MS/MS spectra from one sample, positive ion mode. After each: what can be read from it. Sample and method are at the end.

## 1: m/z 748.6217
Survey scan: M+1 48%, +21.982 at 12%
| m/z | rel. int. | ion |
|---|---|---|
| 86.0970 | 5 | C5H12N+ |
| 184.0733 | 100 | C5H15NO4P+ |
Result: [M+H]+ of PC O-34:0, C42H86NO7P (rule-based lipid annotation). Retention time: 692 s.

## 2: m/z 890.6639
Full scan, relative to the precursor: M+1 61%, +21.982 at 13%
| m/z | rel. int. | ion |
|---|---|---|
| 86.0969 | 8 | C5H12N+ |
| 184.0733 | 100 | C5H15NO4P+ |
| 214.9137 | 4 |  |
Result: [M+H]+ of PC 44:6, C52H92NO8P. Estimated probability 1.00. Retention time: 692 s.

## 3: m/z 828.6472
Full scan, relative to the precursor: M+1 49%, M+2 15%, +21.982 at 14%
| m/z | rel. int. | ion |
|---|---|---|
| 86.0970 | 8 | C5H12N+ |
| 184.0733 | 100 | C5H15NO4P+ |
Result: Ion formula C47H91NO8P+; adduct and structure open. Likely class: Glycerophospholipids. Estimated probability 1.00. Retention time: 693 s.

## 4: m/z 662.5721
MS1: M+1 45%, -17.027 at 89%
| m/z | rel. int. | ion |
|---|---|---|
| 57.0706 | 22 |  |
| 60.9927 | 12 |  |
| 67.0548 | 14 |  |
| 71.0862 | 22 |  |
| 81.0704 | 12 |  |
| 83.0863 | 9 |  |
| 85.1019 | 11 |  |
| 91.0548 | 11 | C7H7+ |
| 95.0860 | 15 | C7H11+ |
| 105.0701 | 8 | C8H9+ |
| 109.1017 | 9 | C8H13+ |
| 119.0857 | 11 | C9H11+ |
| 121.1014 | 9 | C9H13+ |
| 123.1178 | 8 | C9H15+ |
| 131.0858 | 10 | C10H11+ |
| 133.1016 | 16 | C10H13+ |
| 175.1488 | 9 | C13H19+ |
| 203.1798 | 24 | C15H23+ |
| 269.2274 | 10 | C20H29+ |
| 287.2379 | 12 | C20H31O+ |
| 341.3050 | 100 | C21H41O3+ |
| 361.2727 | 13 |  |
Result: C41H72O5, [M+NH4]+: DG 18:0_20:4 or an isomer (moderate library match). Retention time: 695 s.

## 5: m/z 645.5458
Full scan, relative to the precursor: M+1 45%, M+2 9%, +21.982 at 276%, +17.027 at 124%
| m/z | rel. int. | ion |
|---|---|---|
| 57.0706 | 23 | C4H9+ |
| 71.0861 | 16 | C5H11+ |
| 81.0705 | 17 | C6H9+ |
| 85.1019 | 14 | C6H13+ |
| 95.0860 | 19 | C7H11+ |
| 109.1016 | 15 | C8H13+ |
| 119.0860 | 16 | C9H11+ |
| 121.1017 | 14 | C9H13+ |
| 133.1014 | 20 | C10H13+ |
| 171.1167 | 19 | C13H15+ |
| 175.1472 | 18 |  |
| 185.1326 | 15 | C14H17+ |
| 189.1635 | 29 | C14H21+ |
| 199.1479 | 11 | C15H19+ |
| 203.1794 | 50 | C15H23+ |
| 245.2269 | 12 | C18H29+ |
| 259.2423 | 21 | C19H31+ |
| 269.2265 | 60 | C20H29+ |
| 287.2370 | 100 | C20H31O+ |
| 341.3051 | 84 | C21H41O3+ |
| 361.2733 | 15 |  |
| 645.5401 | 18 | C41H73O5+ precursor |
Result: Ion C41H73O5+, likely [M+H]+ of C41H72O5; structure open. Likely class: Glycerolipids. Estimated probability 0.98. Retention time: 696 s.

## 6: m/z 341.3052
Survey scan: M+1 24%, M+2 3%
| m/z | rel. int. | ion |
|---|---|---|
| 55.0549 | 3 | C4H7+ |
| 57.0341 | 12 | C3H5O+ |
| 57.0706 | 43 | C4H9+ |
| 67.0549 | 6 | C5H7+ |
| 69.0705 | 7 | C5H9+ |
| 71.0861 | 37 | C5H11+ |
| 81.0704 | 12 | C6H9+ |
| 83.0860 | 10 | C6H11+ |
| 85.1017 | 26 | C6H13+ |
| 89.0600 | 2 |  |
| 95.0860 | 19 | C7H11+ |
| 97.1017 | 9 | C7H13+ |
| 99.1173 | 3 | C7H15+ |
| 103.0759 | 2 | C5H11O2+ |
| 109.1015 | 9 | C8H13+ |
| 111.1170 | 4 | C8H15+ |
| 123.1173 | 5 | C9H15+ |
| 267.2683 | 3 | C18H35O+ (loss of C3H6O2) |
| 285.2787 | 7 | C18H37O2+ (loss of C3H4O) |
| 341.3050 | 100 | C21H41O3+ precursor |
Result: Ion formula C21H41O3+; adduct and structure open. Likely class: Glycerolipids. Estimated probability 1.00. Retention time: 696 s.

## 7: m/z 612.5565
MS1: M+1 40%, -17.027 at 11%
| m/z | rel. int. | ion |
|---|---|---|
| 57.0338 | 12 | C3H5O+ |
| 57.0705 | 25 | C4H9+ |
| 60.9354 | 14 |  |
| 71.0858 | 16 | C5H11+ |
| 81.0704 | 23 | C6H9+ |
| 83.0859 | 21 | C6H11+ |
| 95.0858 | 26 | C7H11+ |
| 97.1017 | 13 | C7H13+ |
| 109.1014 | 20 | C8H13+ |
| 139.9722 | 11 |  |
| 214.7729 | 21 |  |
| 214.8100 | 38 |  |
| 214.8469 | 12 |  |
| 214.8800 | 11 |  |
| 214.9442 | 25 |  |
| 214.9658 | 45 |  |
| 214.9865 | 21 |  |
| 215.0196 | 12 |  |
| 302.2043 | 12 |  |
| 313.2745 | 95 | C19H37O3+ |
| 339.2894 | 100 | C21H39O3+ |
| 577.5172 | 68 |  |
Result: [M+NH4]+ of DG 16:0_18:1, C37H70O5 (rule-based lipid annotation). Chain lengths come from the fragments; sn-positions and double-bond positions are open. Retention time: 697 s.

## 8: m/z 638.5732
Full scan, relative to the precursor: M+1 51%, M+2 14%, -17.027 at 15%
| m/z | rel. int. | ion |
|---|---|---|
| 60.9972 | 8 |  |
| 61.0002 | 6 |  |
| 67.0547 | 5 | C5H7+ |
| 69.0705 | 9 | C5H9+ |
| 81.0706 | 9 | C6H9+ |
| 83.0862 | 8 | C6H11+ |
| 85.1023 | 7 | C6H13+ |
| 93.0704 | 4 | C7H9+ |
| 95.0860 | 10 | C7H11+ |
| 97.1017 | 6 | C7H13+ |
| 109.1018 | 6 | C8H13+ |
| 121.1019 | 7 | C9H13+ |
| 123.1172 | 5 | C9H15+ |
| 135.1170 | 7 | C10H15+ |
| 214.7645 | 22 |  |
| 214.7826 | 5 |  |
| 265.2522 | 11 |  |
| 316.0450 | 5 |  |
| 339.2897 | 100 | C21H39O3+ |
| 603.5346 | 33 | C39H71O4+ (loss of H2O + NH3) |
Result: Lipid: DG 18:1_18:1 (C39H72O5, [M+NH4]+). Chain lengths come from the fragments; sn-positions and double-bond positions are open. Retention time: 699 s.

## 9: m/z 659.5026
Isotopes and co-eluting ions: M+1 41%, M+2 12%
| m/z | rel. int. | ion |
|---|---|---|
| 57.0706 | 57 | C4H9+ |
| 60.9923 | 100 | CHO3+ |
| 81.0705 | 62 | C6H9+ |
| 138.1084 | 55 |  |
| 239.7324 | 50 |  |
| 284.8139 | 51 |  |
| 334.2599 | 53 |  |
Result: Best ion formula, uncertain: C39H72KO5+. Retention time: 699 s.

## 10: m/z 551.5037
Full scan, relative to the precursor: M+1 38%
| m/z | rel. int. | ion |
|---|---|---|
| 55.0548 | 12 | C4H7+ |
| 57.0706 | 88 | C4H9+ |
| 67.0547 | 12 | C5H7+ |
| 69.0705 | 18 | C5H9+ |
| 71.0861 | 66 | C5H11+ |
| 81.0704 | 36 | C6H9+ |
| 83.0860 | 33 | C6H11+ |
| 85.1017 | 52 | C6H13+ |
| 95.0860 | 56 | C7H11+ |
| 97.1015 | 24 | C7H13+ |
| 99.1173 | 4 | C7H15+ |
| 109.1014 | 33 | C8H13+ |
| 111.1171 | 6 | C8H15+ |
| 123.1171 | 17 | C9H15+ |
| 125.1322 | 6 | C9H17+ |
| 137.1325 | 8 | C10H17+ |
| 151.1479 | 5 | C11H19+ |
| 239.2364 | 28 |  |
| 383.1400 | 11 |  |
| 439.2001 | 12 |  |
| 495.2655 | 15 |  |
| 551.5015 | 100 | C35H67O4+ precursor |
Result: Level 4: C35H67O4+. Retention time: 700 s.

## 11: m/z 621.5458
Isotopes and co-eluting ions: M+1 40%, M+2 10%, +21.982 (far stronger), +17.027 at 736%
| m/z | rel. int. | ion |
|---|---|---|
| 55.0549 | 23 | C4H7+ |
| 57.0706 | 33 | C4H9+ |
| 60.9958 | 20 |  |
| 67.0547 | 30 | C5H7+ |
| 69.0705 | 52 | C5H9+ |
| 71.0863 | 31 | C5H11+ |
| 81.0704 | 67 | C6H9+ |
| 83.0860 | 63 | C6H11+ |
| 95.0861 | 81 | C7H11+ |
| 97.1015 | 59 | C7H13+ |
| 107.0859 | 23 | C8H11+ |
| 109.1013 | 51 | C8H13+ |
| 111.1171 | 30 | C8H15+ |
| 121.1013 | 56 | C9H13+ |
| 123.1167 | 34 | C9H15+ |
| 135.1172 | 44 | C10H15+ |
| 149.1326 | 28 | C11H17+ |
| 265.2521 | 36 |  |
| 339.2896 | 100 | C21H39O3+ |
| 529.4962 | 24 |  |
| 603.5359 | 41 |  |
| 621.5424 | 71 | C39H73O5+ precursor |
Result: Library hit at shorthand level: DG 18:1_18:1 | C39H72O5 | [M+H]+. Chain lengths come from the fragments; sn-positions and double-bond positions are open. Belongs to diacylglycerol. Retention time: 701 s.

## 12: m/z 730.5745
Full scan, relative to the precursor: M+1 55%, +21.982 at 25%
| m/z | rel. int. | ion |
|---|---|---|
| 55.0549 | 5 | C4H7+ |
| 67.0546 | 6 | C5H7+ |
| 69.0705 | 10 | C5H9+ |
| 71.0863 | 4 | C5H11+ |
| 81.0703 | 8 | C6H9+ |
| 83.0859 | 9 | C6H11+ |
| 95.0859 | 13 | C7H11+ |
| 97.1014 | 6 | C7H13+ |
| 109.1015 | 8 | C8H13+ |
| 121.1012 | 7 | C9H13+ |
| 135.1168 | 7 | C10H15+ |
| 294.3174 | 12 | C20H40N+ |
| 339.2896 | 100 | C21H39O3+ |
| 367.3217 | 16 | C23H43O3+ |
| 392.2919 | 17 | C24H40O4+• |
Result: Ion formula C41H81NO7P+; adduct and structure open. Likely class: Glycerophospholipids. Estimated probability 1.00. Retention time: 701 s.

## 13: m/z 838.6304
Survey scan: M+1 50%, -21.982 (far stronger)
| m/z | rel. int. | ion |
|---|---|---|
| 71.0859 | 4 | C5H11+ |
| 81.0704 | 5 | C6H9+ |
| 86.0970 | 38 | C5H12N+ |
| 95.0858 | 6 | C7H11+ |
| 109.1016 | 4 | C8H13+ |
| 146.9818 | 100 | C2H5NaO4P+ |
| 184.0733 | 37 |  |
| 633.5815 | 23 |  |
| 655.5627 | 55 |  |
| 779.5585 | 21 | C43H81NaO8P+ (loss of C3H9N) |
| 838.6323 | 10 | C46H90NNaO8P+ precursor |
Result: [M+Na]+ of PC 38:1, C46H90NO8P. Another ion of the same compound would help confirm this. Estimated probability 0.93. Retention time: 703 s.

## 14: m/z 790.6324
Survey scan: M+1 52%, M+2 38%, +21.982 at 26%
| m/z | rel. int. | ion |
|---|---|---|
| 86.0970 | 6 | C5H12N+ |
| 184.0734 | 100 | C5H15NO4P+ |
Result: Fragments are those of a phosphatidylcholine. Mass fits PC 36:0, C44H88NO8P, as [M+H]+. Retention time: 703 s.

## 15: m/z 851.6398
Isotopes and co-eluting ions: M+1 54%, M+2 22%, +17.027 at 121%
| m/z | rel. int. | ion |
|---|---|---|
| 71.0734 | 6 |  |
| 86.0970 | 67 | C5H12N+ |
| 162.9556 | 100 |  |
| 184.0730 | 25 |  |
| 185.0764 | 5 |  |
| 302.2124 | 5 | C19H28NO2+ |
| 668.5740 | 13 |  |
| 792.5668 | 53 | C44H84KNO6P+ (loss of C3H9N) |
| 851.6520 | 8 | C47H93KN2O6P+ precursor |
Result: [M+K]+ of SM 42:2;O2, C47H93N2O6P. Another ion of the same compound would help confirm this. Estimated probability 0.93. Retention time: 704 s.

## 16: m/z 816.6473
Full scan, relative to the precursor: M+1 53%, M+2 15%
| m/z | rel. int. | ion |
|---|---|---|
| 86.0969 | 7 | C5H12N+ |
| 184.0733 | 100 | C5H15NO4P+ |
| 185.0769 | 6 |  |
| 186.0779 | 5 |  |
Result: phosphatidylcholine; PC 38:1; C46H90NO8P; [M+H]+. Retention time: 705 s.

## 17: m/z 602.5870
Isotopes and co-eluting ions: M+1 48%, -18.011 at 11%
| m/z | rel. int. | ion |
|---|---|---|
| 214.8369 | 4 |  |
| 236.2370 | 6 |  |
| 252.2685 | 12 | C17H34N+ |
| 264.2690 | 100 | C18H34N+ |
| 282.2794 | 16 | C18H36NO+ |
Result: ceramide; Cer 18:1;O2/22:1; C40H77NO3; [M+H-H2O]+. Retention time: 708 s.

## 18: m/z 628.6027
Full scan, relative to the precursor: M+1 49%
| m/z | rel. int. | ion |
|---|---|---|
| 250.2531 | 11 | C17H32N+ |
| 262.2529 | 100 | C18H32N+ |
| 264.2687 | 47 | C18H34N+ |
| 280.2635 | 14 | C18H34NO+ |
| 282.2788 | 6 |  |
| 628.6041 | 5 | C42H78NO2+ precursor |
Result: ceramide; Cer 42:3;O2; C42H79NO3; [M+H-H2O]+. Retention time: 711 s.

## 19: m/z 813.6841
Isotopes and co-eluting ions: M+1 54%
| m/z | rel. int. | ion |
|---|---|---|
| 86.0971 | 8 | C5H12N+ |
| 184.0736 | 100 | C5H15NO4P+ |
Result: sphingomyelin; SM 42:2;O2; C47H93N2O6P; [M+H]+. Retention time: 712 s.

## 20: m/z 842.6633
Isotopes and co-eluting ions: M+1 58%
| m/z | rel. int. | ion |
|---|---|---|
| 86.0972 | 7 | C5H12N+ |
| 184.0736 | 100 | C5H15NO4P+ |
Result: PC 40:2, C48H92NO8P, [M+H]+; phosphatidylcholine by its class-specific fragments. Retention time: 712 s.

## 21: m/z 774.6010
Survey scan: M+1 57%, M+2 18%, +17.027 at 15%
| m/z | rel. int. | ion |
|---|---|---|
| 57.0707 | 13 | C4H9+ |
| 61.0002 | 5 |  |
| 67.0548 | 7 | C5H7+ |
| 69.0706 | 6 | C5H9+ |
| 71.0862 | 10 | C5H11+ |
| 81.0705 | 14 | C6H9+ |
| 83.0861 | 13 | C6H11+ |
| 85.1018 | 8 | C6H13+ |
| 95.0862 | 21 | C7H11+ |
| 97.1017 | 13 | C7H13+ |
| 109.1018 | 11 | C8H13+ |
| 111.1174 | 6 | C8H15+ |
| 123.1169 | 6 | C9H15+ |
| 184.0735 | 23 | C5H15NO4P+ |
| 214.7548 | 20 |  |
| 267.2699 | 4 | C18H35O+ |
| 293.2844 | 9 | C20H37O+ |
| 336.3278 | 4 | C22H42NO+ |
| 633.5822 | 100 | C41H77O4+ |
Result: Ion formula C43H85NO8P+; adduct and structure open. Likely class: Glycerophospholipids. Estimated probability 1.00. Retention time: 712 s.

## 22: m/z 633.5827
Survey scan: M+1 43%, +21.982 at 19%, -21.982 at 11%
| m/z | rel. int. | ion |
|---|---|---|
| 55.0550 | 15 | C4H7+ |
| 57.0707 | 56 | C4H9+ |
| 67.0550 | 26 | C5H7+ |
| 69.0706 | 34 | C5H9+ |
| 71.0863 | 41 | C5H11+ |
| 81.0705 | 49 | C6H9+ |
| 83.0862 | 38 | C6H11+ |
| 85.1018 | 32 | C6H13+ |
| 93.0703 | 5 | C7H9+ |
| 95.0861 | 58 | C7H11+ |
| 97.1017 | 39 | C7H13+ |
| 109.1016 | 35 | C8H13+ |
| 111.1172 | 15 | C8H15+ |
| 121.1015 | 9 | C9H13+ |
| 123.1171 | 17 | C9H15+ |
| 135.1171 | 10 | C10H15+ |
| 137.1327 | 9 | C10H17+ |
| 149.1328 | 6 | C11H17+ |
| 214.7556 | 11 |  |
| 267.2685 | 6 | C18H35O+ |
| 293.2837 | 16 |  |
| 633.5827 | 100 | C41H77O4+ precursor |
Result: Ion formula C41H77O4+; adduct and structure open. Likely class: Glycerolipids. Estimated probability 0.93. Retention time: 712 s.

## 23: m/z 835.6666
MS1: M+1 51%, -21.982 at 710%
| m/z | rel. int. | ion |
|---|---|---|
| 86.0970 | 25 | C5H12N+ |
| 146.9818 | 20 | C2H5NaO4P+ |
| 184.0733 | 12 |  |
| 612.6050 | 4 |  |
| 652.6005 | 100 | C42H79NNaO2+ |
| 776.5932 | 50 | C44H84NNaO6P+ (loss of C3H9N) |
| 835.6708 | 16 | C47H93N2NaO6P+ precursor |
Result: [M+Na]+ of SM 42:2;O2, C47H93N2O6P. Estimated probability 0.96. Retention time: 715 s.

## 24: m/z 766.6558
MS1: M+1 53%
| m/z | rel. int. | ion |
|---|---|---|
| 252.2688 | 11 | C17H34N+ |
| 264.2687 | 100 | C18H34N+ |
| 282.2797 | 9 | C18H36NO+ |
Result: Ion C46H88NO7+, likely [M+H-H2O]+ of C46H89NO8; structure open. Estimated probability 0.98. Retention time: 716 s.

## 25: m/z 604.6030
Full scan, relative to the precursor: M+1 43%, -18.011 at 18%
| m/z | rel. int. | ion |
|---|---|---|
| 252.2683 | 10 |  |
| 264.2686 | 100 | C18H34N+ |
| 282.2791 | 17 | C18H36NO+ |
Result: Ion formula C40H78NO2+; adduct and structure open. Likely class: Sphingolipids. Estimated probability 1.00. Retention time: 717 s.

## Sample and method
Source: Mus musculus
Instrument: Thermo Q Exactive HF-X Orbitrap
Material: liver
Genotype: p53 K316P mutant
Extract: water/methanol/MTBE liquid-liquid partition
Strain: C57BL/6J
Method: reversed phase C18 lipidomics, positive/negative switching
Sample metadata: experimental factor(s): p53 K316P m/m
Dataset: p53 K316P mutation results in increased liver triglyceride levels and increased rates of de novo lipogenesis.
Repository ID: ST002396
